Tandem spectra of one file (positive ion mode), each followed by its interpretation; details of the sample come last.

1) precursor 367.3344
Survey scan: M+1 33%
367.3349 100 C27H43+ precursor
213.1636 17 C16H21+
173.1317 16 C13H17+
161.1329 23 C12H17+
159.1151 31 C12H15+
149.1311 17 C11H17+
147.1177 23 C11H15+
145.0997 29 C11H13+
144.0921 13
131.0856 12 C10H11+
128.0604 14
119.0853 12 C9H11+
115.0547 12 C9H7+
109.1005 11 C8H13+
107.0853 23 C8H11+
105.0713 22 C8H9+
93.0713 15 C7H9+
79.0545 11 C6H7+
-> Composition C27H43+; not identified further. Class: Steroids and steroid derivatives. Retention 14.0 min. Collision energy 15.
Possible structures (probability): 7alpha-Hydroxycholesterol, CC(C)CCCC(C)C1CCC2C3C(O)C=C4CC(O)CCC4(C)C3CCC12C as [M+H-2H2O]+: 0.26; CC(C)CCCC(C)C1CCC2(O)C3CC=C4CC(O)CCC4(C)C3CCC12C as [M+H-2H2O]+: 0.09; Previtamin D3, CC1=C(C=CC2=CCCC3(C)C2CCC3C(C)CCCC(C)C)CC(O)CC1 as [M+H-H2O]+: 0.06; 4beta-hydroxy-cholesterol (LMST01010014), CC(C)CCCC(C)C1CCC2C3CC=C4C(O)C(O)CCC4(C)C3CCC12C as [M+H-2H2O]+: 0.04; 20S-Hydroxycholesterol, CC(C)CCCC(C)(O)C1CCC2C3CC=C4CC(O)CCC4(C)C3CCC21C as [M+H-2H2O]+: 0.04; something else: 0.51

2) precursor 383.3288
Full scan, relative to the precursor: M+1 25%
383.3292 100 C27H43O+ precursor
365.3185 2 C27H41+
183.1161 2 C14H15+
159.1153 2 C12H15+
157.1008 5 C12H13+
145.1011 4 C11H13+
143.0856 2 C11H11+
135.1166 2 C10H15+
131.0856 2 C10H11+
128.0617 2
121.1011 2 C9H13+
107.0853 2 C8H11+
107.0492 3 C7H7O+
105.0716 2
95.0856 3 C7H11+
93.0704 2 C7H9+
81.0698 4 C6H9+
79.0538 2 C6H7+
-> Composition C27H43O+; not identified further. Retention 14.0 min. Collision energy 15.

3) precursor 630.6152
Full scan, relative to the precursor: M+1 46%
630.6147 23 C42H80NO2+ precursor
612.6044 4
282.2775 9 C18H36NO+
265.2708 20
264.2675 100 C18H34N+
262.2523 5 C18H32N+
252.2670 8 C17H34N+
-> Cer 18:1;O2/24:1, C42H81NO3, [M+H-H2O]+; ceramide by its class-specific fragments. Retention 14.0 min. Collision energy 15.

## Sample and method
MS platform: Waters SYNAPT G2-S
